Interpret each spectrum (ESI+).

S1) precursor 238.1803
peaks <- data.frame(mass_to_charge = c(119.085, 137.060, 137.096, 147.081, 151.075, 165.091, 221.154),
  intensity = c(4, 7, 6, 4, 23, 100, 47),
  ion = c(NA, NA, "C9H13O+", NA, "C9H11O2+", "C10H13O2+", "C14H21O2+"))
Call: The ion is C14H24NO2+. Confidence 1.00. Retention time: 310 s.

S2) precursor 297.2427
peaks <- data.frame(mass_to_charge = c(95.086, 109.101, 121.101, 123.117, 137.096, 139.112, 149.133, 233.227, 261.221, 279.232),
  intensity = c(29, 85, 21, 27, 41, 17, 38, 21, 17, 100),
  ion = c("C7H11+", "C8H13+", "C9H13+", "C9H15+", "C9H13O+", "C9H15O+", "C11H17+", "C17H29+", "C18H29O+", "C18H31O2+"))
Call: The ion is C18H33O3+. Confidence 1.00. Retention time: 311 s.

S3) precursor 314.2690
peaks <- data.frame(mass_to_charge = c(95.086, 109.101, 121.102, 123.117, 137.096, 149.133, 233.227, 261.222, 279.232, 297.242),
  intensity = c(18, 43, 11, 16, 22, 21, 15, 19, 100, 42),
  ion = c("C7H11+", "C8H13+", "C9H13+", "C9H15+", "C9H13O+", "C11H17+", "C17H29+", "C18H29O+", "C18H31O2+", "C18H33O3+"))
Call: The ion is C18H36NO3+. Confidence 1.00. Retention time: 312 s.

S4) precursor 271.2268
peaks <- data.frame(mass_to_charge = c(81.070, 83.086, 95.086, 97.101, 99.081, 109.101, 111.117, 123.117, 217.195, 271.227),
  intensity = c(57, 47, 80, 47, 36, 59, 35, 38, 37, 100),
  ion = c("C6H9+", "C6H11+", "C7H11+", "C7H13+", "C6H11O+", "C8H13+", "C8H15+", "C9H15+", "C16H25+", "C16H31O3+ precursor"))
Call: Ion C16H31O3+, likely [M+H]+ of C16H30O3; structure open. Confidence 0.84. Retention time: 313 s.

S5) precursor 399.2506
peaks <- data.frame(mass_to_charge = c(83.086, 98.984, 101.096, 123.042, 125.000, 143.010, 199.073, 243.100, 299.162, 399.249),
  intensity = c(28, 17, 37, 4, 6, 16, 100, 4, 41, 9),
  ion = c("C6H11+", "H4O4P+", "C6H13O+", NA, "C2H6O4P+", "C2H8O5P+", "C6H16O5P+", "C8H20O6P+", "C12H28O6P+", "C18H40O7P+ precursor"))
Call: C18H39O7P, seen as [M+H]+. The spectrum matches Tri(butoxyethyl)phosphate, CCCCOCCOP(=O)(OCCOCCCC)OCCOCCCC (MSI level 2). (Organic phosphoric acids and derivatives). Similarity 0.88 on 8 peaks. Retention time: 316 s.

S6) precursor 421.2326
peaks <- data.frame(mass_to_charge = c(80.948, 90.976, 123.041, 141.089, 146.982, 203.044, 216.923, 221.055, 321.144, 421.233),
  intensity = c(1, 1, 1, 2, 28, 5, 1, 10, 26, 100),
  ion = c(NA, NA, NA, "C6H14NaO2+", "C2H5NaO4P+", "C6H13NaO4P+", NA, "C6H15NaO5P+", "C12H27NaO6P+", "C18H39NaO7P+ precursor"))
Call: Ion C18H39NaO7P+, likely [M+Na]+ of C18H39O7P; structure open. Likely class: Organic phosphoric acids and derivatives. Confidence 1.00. Retention time: 317 s.
Chance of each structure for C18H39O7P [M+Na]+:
- Tri(butoxyethyl)phosphate, CCCCOCCOP(=O)(OCCOCCCC)OCCOCCCC: 0.17
- none of these: 0.83

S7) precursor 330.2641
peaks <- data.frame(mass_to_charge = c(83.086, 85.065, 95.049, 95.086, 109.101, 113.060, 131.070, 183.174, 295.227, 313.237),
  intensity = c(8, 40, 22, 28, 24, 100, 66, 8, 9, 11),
  ion = c("C6H11+", "C5H9O+", "C6H7O+", "C7H11+", "C8H13+", "C6H9O2+", "C6H11O3+", "C12H23O+", "C18H31O3+", "C18H33O4+"))
Call: The ion is C18H36NO4+. Confidence 1.00. Retention time: 320 s.

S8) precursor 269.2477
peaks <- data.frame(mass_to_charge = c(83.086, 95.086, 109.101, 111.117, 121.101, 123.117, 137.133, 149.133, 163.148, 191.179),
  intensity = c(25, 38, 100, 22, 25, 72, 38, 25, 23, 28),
  ion = c("C6H11+", "C7H11+", "C8H13+", "C8H15+", "C9H13+", "C9H15+", "C10H17+", NA, NA, "C14H23+"))
Call: The ion is C17H33O2+. Confidence 1.00. Retention time: 320 s.

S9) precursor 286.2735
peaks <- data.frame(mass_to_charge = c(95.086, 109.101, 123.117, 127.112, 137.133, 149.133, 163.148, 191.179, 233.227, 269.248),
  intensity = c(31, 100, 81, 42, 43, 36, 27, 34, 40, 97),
  ion = c("C7H11+", "C8H13+", "C9H15+", "C8H15O+", "C10H17+", "C11H17+", NA, "C14H23+", "C17H29+", "C17H33O2+"))
Call: The ion is C17H36NO2+. Confidence 1.00. Retention time: 321 s.

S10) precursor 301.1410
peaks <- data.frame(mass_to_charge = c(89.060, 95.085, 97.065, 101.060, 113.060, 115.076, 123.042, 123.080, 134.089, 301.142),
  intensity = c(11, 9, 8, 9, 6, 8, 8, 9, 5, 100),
  ion = c(NA, "C7H11+", "C6H9O+", "C5H9O2+", "C6H9O2+", "C6H11O2+", NA, NA, NA, "C16H22NaO4+ precursor"))
Call: The ion is C16H22NaO4+. Confidence 0.92. Retention time: 323 s.
Chance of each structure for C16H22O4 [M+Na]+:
- CCCCCCOc1ccc(C(=O)CCC(=O)O)cc1: 0.14
- 5-oxo-5-(4-pentoxyphenyl)pentanoic acid, CCCCCOc1ccc(C(=O)CCCC(=O)O)cc1: 0.06
- diethyl 2-ethyl-2-(4-methylphenyl)propanedioate, CCOC(=O)C(CC)(C(=O)OCC)c1ccc(C)cc1: 0.03
- none of these: 0.77

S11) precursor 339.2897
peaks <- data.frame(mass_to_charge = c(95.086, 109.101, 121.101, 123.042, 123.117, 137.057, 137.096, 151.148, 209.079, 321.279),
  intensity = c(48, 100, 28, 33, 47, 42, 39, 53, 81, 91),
  ion = c("C7H11+", "C8H13+", "C9H13+", NA, "C9H15+", NA, "C9H13O+", "C11H19+", NA, "C21H37O2+"))
Call: The ion is C21H39O3+. Confidence 0.99. Retention time: 329 s.

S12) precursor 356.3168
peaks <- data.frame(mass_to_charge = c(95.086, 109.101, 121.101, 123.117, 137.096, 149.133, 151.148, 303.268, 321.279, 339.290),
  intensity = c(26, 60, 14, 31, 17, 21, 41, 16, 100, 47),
  ion = c("C7H11+", "C8H13+", "C9H13+", "C9H15+", "C9H13O+", "C11H17+", "C11H19+", "C21H35O+", "C21H37O2+", "C21H39O3+"))
Call: Ion C21H42NO3+, likely [M+NH4]+ of C21H38O3; structure open. Confidence 0.98. Retention time: 329 s.

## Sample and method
Acquired on: Q Exactive
Run type: blank
Study: Bacterial inhibitory zone exp 20190118
Tags: bacteria
